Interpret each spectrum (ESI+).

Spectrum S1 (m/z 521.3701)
strong (>30%): 521.369 [C28H49N4O5+ precursor] 503.361 [C28H47N4O4+ loss of H2O] 241.130 [C10H17N4O3+] 170.092 [C7H12N3O2+] 148.004
medium (5-30%): 519.318 504.361 504.275 487.275 486.264 459.372 447.241 397.273 [C26H37O3+ loss of C2H12N4O2] 361.250 [C21H33N2O3+ loss of C7H16N2O2] 242.132 224.104 [C10H14N3O3+] 197.140 [C9H17N4O+] 180.114 [C9H14N3O+] 126.102 [C6H12N3+] 109.076 [C6H9N2+]
weak (<5%): 505.278 466.290 447.294 [C24H39N4O4+ loss of C4H10O] 398.274 153.066 [C7H9N2O2+] 124.087 [C6H10N3+]
Ion C28H49N4O5+, likely [M+H]+ of C28H48N4O5; structure open. (p = 0.93). Retention time: 5.0 min.
Candidates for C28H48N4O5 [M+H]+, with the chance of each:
  CCCCCCC(O)CC=CCCCCCCCC(=O)NCCC(=O)NC(Cc1cncn1C)C(=O)O (in silico): 0.16
  not listed: 0.84

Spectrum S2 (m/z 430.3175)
strong (>30%): 430.317 [C23H44NO6+ precursor] 191.180 [C14H23+]
medium (5-30%): 428.337 414.266 413.267 353.230 251.198 209.191 [C14H25O+] 205.195 [C15H25+] 192.184 159.119 155.144 [C10H19O+] 149.131 145.103 145.052 [C9H7NO+•] 144.102 [C7H14NO2+] 141.128 135.117 [C10H15+] 123.116 121.100 109.100 107.086 [C8H11+] 95.084 93.069 85.027 81.068
weak (<5%): 339.267 146.105
[M+H]+ of CAR 16:1;O2, C23H43NO6 (rule-based lipid annotation). Only the carbons, unsaturation and extra oxygens of the chain are known. Retention time: 5.0 min.

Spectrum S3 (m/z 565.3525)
strong (>30%): 565.350 [C27H53N2O8S+ precursor] 440.338 [C25H46NO5+ loss of C2H7NO3S]
medium (5-30%): 442.342 441.345 439.354 [C25H47N2O4+ loss of C2H6O4S] 404.245 [C20H38NO5S+ loss of C7H15NO3] 387.232 [C19H35N2O4S+ loss of C8H18O4] 386.238 [C20H36NO4S+ loss of C7H17NO4] 381.267 [C19H41O5S+ loss of C8H12N2O3] 315.261 297.244 [C18H33O3+] 279.240 144.103 [C7H14NO2+] 126.022 [C2H8NO3S+] 85.026
weak (<5%): 429.239 353.268 [C21H37O4+] 283.185 [C15H27N2OS+] 252.242 251.238 [C17H31O+]
Ion C27H53N2O8S+, likely [M+H]+ of C27H52N2O8S; structure open. (p = 0.95). Retention time: 5.0 min.
Candidates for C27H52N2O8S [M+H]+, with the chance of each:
  C[N+](C)(C)CC(CC(=O)[O-])OC(=O)CCCCCCCCCCCCCCCCC(=O)NCCS(=O)(=O)O (in silico): 0.22
  not listed: 0.78

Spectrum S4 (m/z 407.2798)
strong (>30%): 354.250 353.248 [C24H33O2+ loss of 3 H2O] 335.237 [C24H31O+ loss of H8O4] 213.163 [C16H21+ loss of C8H18O5] 157.102 145.101 [C11H13+] 131.086 [C10H11+]
medium (5-30%): 371.258 [C24H35O3+ loss of 2 H2O] 343.264 [C23H35O2+ loss of CH2O2 + H2O] 336.242 325.253 [C23H33O+ loss of CH6O4] 307.243 [C23H31+ loss of CH8O5] 229.194 [C17H25+ loss of C7H14O5] 227.180 [C17H23+ loss of C7H16O5] 225.165 215.180 [C16H23+ loss of C8H16O5] 214.168 203.108 199.148 [C15H19+] 187.149 [C14H19+] 171.118 159.118 [C12H15+] 141.091 [C8H13O2+] 133.101 [C10H13+] 132.089 125.060 [C7H9O2+] 121.101 [C9H13+] 107.086 [C8H11+]
Ion C24H39O5+, likely [M+H]+ of C24H38O5; structure open. Likely class: Steroids and steroid derivatives. (p = 0.87). Retention time: 5.1 min.
Candidates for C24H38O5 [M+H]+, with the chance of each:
  CC(CCC(=O)O)C1CCC2C3C(=CC(O)C12C)C1(C)CCC(O)CC1CC3O: 0.10
  3alpha,12beta-Dihydroxy-11-oxo-5beta-cholan-24-oic Acid, CC(CCC(=O)O)C1CCC2C3CCC4CC(O)CCC4(C)C3C(=O)C(O)C12C: 0.06
  CC(CCC(=O)O)C1CCC2C3C(O)CC4CC(O)CCC4(C)C3C(=O)CC12C: 0.03
  not listed: 0.81

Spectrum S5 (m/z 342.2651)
strong (>30%): 240.234 [C15H30NO+ loss of C4H6O3] 85.028 [C4H5O2+]
medium (5-30%): 342.263 [C19H36NO4+ precursor] 284.194 283.193 241.237 199.168 [C12H23O2+ loss of C7H13NO2] 181.159 [C12H21O+ loss of C7H15NO3] 157.049 [C7H9O4+ loss of C12H27N] 144.102 [C7H14NO2+ loss of C12H22O2]
weak (<5%): 86.031
CAR 12:1, C19H35NO4, [M+H]+; acylcarnitine by its class-specific fragments. Retention time: 5.1 min.

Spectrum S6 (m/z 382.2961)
strong (>30%): 382.295 [C22H40NO4+ precursor] 109.101 [C8H13+] 85.027
medium (5-30%): 267.160 [C15H23O4+ loss of C7H17N] 255.161 241.144 [C13H21O4+ loss of C9H19N] 203.181 [C15H23+ loss of C7H17NO4] 171.066 [C8H11O4+] 165.126 153.130 147.117 [C11H15+] 144.101 [C7H14NO2+] 139.112 [C9H15O+] 135.116 123.117 [C9H15+] 121.101 [C9H13+] 107.085 [C8H11+] 105.070 [C8H9+] 97.100 95.083 81.068 69.069 [C5H9+]
weak (<5%): 161.132 [C12H17+] 145.105 133.100 [C10H13+] 111.118 [C8H15+]
acylcarnitine; CAR 15:2; C22H39NO4; [M+H]+. Retention time: 5.5 min.

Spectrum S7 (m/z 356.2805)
strong (>30%): 356.278 [C20H38NO4+ precursor] 261.186 [C17H25O2+ loss of C3H13NO2] 243.213 229.197 215.179 213.185 [C13H25O2+ loss of C7H13NO2] 201.163 195.176 195.137 [C12H19O2+ loss of C8H19NO2] 187.148 [C14H19+ loss of C6H19NO4] 175.148 [C13H19+ loss of C7H19NO4] 173.132 [C13H17+ loss of C7H21NO4] 161.133 [C12H17+ loss of C8H21NO4] 159.116 [C12H15+ loss of C8H23NO4] 149.133 [C11H17+] 147.117 [C11H15+] 145.102 [C11H13+] 135.117 [C10H15+] 133.101 [C10H13+] 121.101 [C9H13+] 119.085 [C9H11+] 109.100 107.085 [C8H11+] 105.069 [C8H9+] 95.086 [C7H11+] 93.071 [C7H9+] 85.027
medium (5-30%): 321.258
[M+H]+ of CAR 13:1, C20H37NO4 (rule-based lipid annotation). Retention time: 5.5 min.

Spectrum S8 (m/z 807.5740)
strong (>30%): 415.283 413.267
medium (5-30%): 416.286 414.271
Ion formula C48H80NaO8+; adduct and structure open. Likely class: Steroids and steroid derivatives. (p = 1.00). Retention time: 5.6 min.

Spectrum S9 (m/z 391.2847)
strong (>30%): 355.264 [C24H35O2+ loss of 2 H2O] 309.258 [C23H33+ loss of CH6O4] 145.101 [C11H13+]
medium (5-30%): 356.267 337.253 [C24H33O+ loss of 3 H2O] 319.243 [C24H31+ loss of H8O4] 310.262 245.154 [C16H21O2+ loss of C8H18O2] 227.180 [C17H23+ loss of C7H16O4] 227.144 215.180 [C16H23+ loss of C8H16O4] 213.164 [C16H21+ loss of C8H18O4] 201.164 [C15H21+ loss of C9H18O4] 199.149 [C15H19+ loss of C9H20O4] 187.149 [C14H19+] 185.133 [C14H17+] 173.133 [C13H17+] 161.133 [C12H17+] 159.117 [C12H15+] 149.133 [C11H17+] 147.117 [C11H15+] 146.105 135.117 [C10H15+] 133.101 [C10H13+] 121.101 [C9H13+] 119.086 [C9H11+] 109.101 [C8H13+] 107.085 [C8H11+]
[M+H]+, C24H38O4, CC(CCC(=O)O)C1CCC2C3CCC4CC(O)CCC4(C)C3CC(=O)C12C, 12-Ketolithocholic acid [level 2]. Retention time: 5.6 min.

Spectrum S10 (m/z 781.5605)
strong (>30%): 391.285 [C24H39O4+] 373.274 [C24H37O3+] 355.264 [C24H35O2+] 309.259 [C23H33+]
medium (5-30%): 392.288 374.278 357.273 356.267 338.256 337.254 [C24H33O+] 310.262
Ion formula C48H77O8+; adduct and structure open. Likely class: Steroids and steroid derivatives. (p = 1.00). Retention time: 5.7 min.

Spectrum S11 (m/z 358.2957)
strong (>30%): 358.296 [C20H40NO4+ precursor] 85.028 [C4H5O2+]
medium (5-30%): 299.222 [C17H31O4+ loss of C3H9N] 197.191 [C13H25O+ loss of C7H15NO3] 144.102 [C7H14NO2+] 86.031
weak (<5%): 145.101 [C11H13+]
acylcarnitine; CAR 13:0; C20H39NO4; [M+H]+. Branching and the place of the chain on the backbone are not determined. Retention time: 5.7 min.

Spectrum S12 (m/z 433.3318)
strong (>30%): 398.316 397.311 [C27H41O2+ loss of 2 H2O] 395.296 213.164 [C16H21+] 159.119 145.101 [C11H13+]
medium (5-30%): 396.297 377.286 287.200 [C19H27O2+ loss of C8H18O2] 269.191 255.209 249.185 [C16H25O2+ loss of C11H20O2] 241.195 [C18H25+ loss of C9H20O4] 235.167 227.180 [C17H23+] 199.150 183.117 [C14H15+] 175.149 173.133 [C13H17+] 169.102 [C13H13+] 161.135 161.096 [C11H13O+] 149.133 [C11H17+] 147.118 [C11H15+] 135.117 [C10H15+] 133.101 [C10H13+] 121.100 109.100 [C8H13+]
Ion formula C27H45O4+; adduct and structure open. Likely class: Steroids and steroid derivatives. (p = 1.00). Retention time: 5.7 min.

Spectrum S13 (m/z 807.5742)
strong (>30%): 415.283
medium (5-30%): 433.294 416.287 413.268 358.283 357.280 [C24H37O2+]
weak (<5%): 608.921 608.419 417.291
Ion formula C48H80NaO8+; adduct and structure open. Likely class: Steroids and steroid derivatives. (p = 1.00). Retention time: 6.0 min.

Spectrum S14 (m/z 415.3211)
strong (>30%): 398.314 397.311 [C27H41O2+ loss of H2O]
medium (5-30%): 315.232 [C21H31O2+ loss of C6H12O] 289.218 [C19H29O2+ loss of C8H14O] 287.203 255.210 [C19H27+ loss of C8H16O3] 254.202 [C19H26+•] 241.197 227.180 [C17H23+ loss of C10H20O3] 215.180 [C16H23+] 213.164 [C16H21+] 201.165 199.148 [C15H19+] 187.149 173.133 [C13H17+] 171.118 161.134 159.117 [C12H15+] 157.102 [C12H13+] 147.117 [C11H15+] 145.102 [C11H13+] 135.117 [C10H15+] 133.101 [C10H13+] 119.085 109.100 [C8H13+] 107.086 [C8H11+] 105.069 97.101
Putatively trihydroxycholestanoic acid (C27H46O5, [M+H-2H2O]+): CC(CCCC(C)C1CCC2C3C(O)CC4CC(O)CCC4(C)C3CC(O)C12C)C(=O)O. Belongs to Lipids and lipid-like molecules / Steroids and steroid derivatives. Retention time: 6.1 min.

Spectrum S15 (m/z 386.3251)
strong (>30%): 386.327 [C22H44NO4+ precursor] 85.027
medium (5-30%): 367.303 349.292 327.256 295.248 253.194 239.178 213.164 199.149 [C15H19+ loss of C7H25NO4] 185.135 173.131 171.117 [C13H15+] 159.120 145.102 [C11H13+] 144.102 [C7H14NO2+] 86.031
weak (<5%): 227.179 197.135 161.132 [C12H17+] 97.103 83.083
CAR 15:0, C22H43NO4, [M+H]+; acylcarnitine by its class-specific fragments. Retention time: 6.1 min.

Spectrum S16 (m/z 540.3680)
strong (>30%): 504.346 [C33H46NO3+ loss of 2 H2O] 339.269 [C24H35O+] 321.260 166.087 [C9H12NO2+] 120.080 [C8H10N+]
medium (5-30%): 505.351 483.247 357.279 340.268 322.261 297.225 265.193 248.131 229.158 [C16H21O+] 227.183 215.175 213.166 211.149 [C16H19+] 199.147 [C15H19+] 189.165 187.149 [C14H19+] 161.139 147.118 [C11H15+] 133.100 121.085 105.071 95.083
weak (<5%): 225.165 [C17H21+]
[M+H]+ of Phe-DCA (C33H49NO5); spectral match. C1CC2CC(O)CCC2(C)C2CC(O)C3(C)C(C(C)CCC(=O)NC(Cc4ccccc4)C(=O)O)CCC3C12 The spectrum does not separate it from Phenylalanine conjugated chenodeoxycholic acid (CC(CCC(=O)NC(Cc1ccccc1)C(=O)O)C1CCC2C3C(O)CC4CC(O)CCC4(C)C3CCC12C). Retention time: 6.3 min.

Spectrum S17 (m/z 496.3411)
strong (>30%): 184.074 [C5H15NO4P+] 104.106
medium (5-30%): 496.344 [C24H51NO7P+ precursor] 478.329 [C24H49NO6P+ loss of H2O] 185.078 125.000 [C2H6O4P+]
weak (<5%): 398.314
lysophosphatidylcholine; LPC 16:0; C24H50NO7P; [M+H]+. Retention time: 6.5 min.

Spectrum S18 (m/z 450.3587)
strong (>30%): 450.357 [C27H48NO4+ precursor]
medium (5-30%): 255.159 [C14H23O4+ loss of C13H25N] 241.145 [C16H19NO+•] 215.181 [C16H23+] 189.160 187.150 165.128 [C11H17O+] 144.102 [C7H14NO2+] 137.133 [C10H17+] 135.116 [C10H15+] 123.116 121.100 109.101 [C8H13+] 107.086 [C8H11+] 95.084 85.028 [C4H5O2+] 81.069 [C6H9+] 69.071 [C5H9+]
weak (<5%): 175.150
Ion formula C27H48NO4+; adduct and structure open. (p = 0.99). Retention time: 6.6 min.

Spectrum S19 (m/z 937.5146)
strong (>30%): 169.050 [C8H9O4+] 109.028 [C6H5O2+]
medium (5-30%): 457.371 421.348 [C30H45O+] 332.104 331.107 271.084 211.058 170.052 145.048 139.039 [C7H7O3+] 127.036
weak (<5%): 458.363
Ion formula C49H77O17+; adduct and structure open. Likely class: Prenol lipids. (p = 0.94). Retention time: 6.6 min.

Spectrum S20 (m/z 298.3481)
strong (>30%): 298.348 [C20H44N+ precursor]
medium (5-30%): 186.222 [C12H28N+ loss of C8H16] 158.191 [C10H24N+ loss of C10H20]
weak (<5%): 187.226 184.208 156.175 [C10H22N+ loss of C10H22] 95.086
Ion formula C20H44N+; adduct and structure open. Likely class: Organonitrogen compounds. (p = 1.00). Retention time: 6.7 min.

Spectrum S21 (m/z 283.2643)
strong (>30%): 149.133 [C11H17+ loss of C7H18O2] 139.112 [C9H15O+ loss of C9H20O] 135.117 [C10H15+ loss of C8H20O2] 121.101 [C9H13+ loss of C9H22O2] 111.080 [C7H11O+ loss of C11H24O] 109.101 [C8H13+ loss of C10H22O2] 107.085 [C8H11+ loss of C10H24O2] 97.101 [C7H13+ loss of C11H22O2] 97.064 [C6H9O+ loss of C12H26O] 95.085 [C7H11+ loss of C11H24O2] 93.070 [C7H9+ loss of C11H26O2] 83.085 [C6H11+] 81.069 [C6H9+]
medium (5-30%): 247.243 [C18H31+ loss of 2 H2O] 205.194 [C15H25+ loss of C3H10O2] 191.181 181.161 177.164 167.144 163.148 153.127 [C10H17O+ loss of C8H18O] 125.096 [C8H13O+ loss of C10H22O] 123.117 [C9H15+ loss of C9H20O2] 108.088 91.054 [C7H7+ loss of C11H28O2] 79.054 [C6H7+] 69.069 67.054 [C5H7+]
Ion formula C18H35O2+; adduct and structure open. Likely class: Fatty Acyls. (p = 1.00). Retention time: 7.1 min.

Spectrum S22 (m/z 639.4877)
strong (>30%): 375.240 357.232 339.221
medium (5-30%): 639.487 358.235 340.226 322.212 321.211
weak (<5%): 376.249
Not annotated. Retention time: 7.2 min.

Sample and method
Organism: Acinonyx jubatus
MS platform: maXis
Study design: Fecal metabolomics of captive cheetahs, some with cheetah liver necrosis syndrome, during a diet change, plus diet and environmental samples.
Study: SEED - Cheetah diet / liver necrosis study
Keywords: cheetah, liver, diet, food, fecal
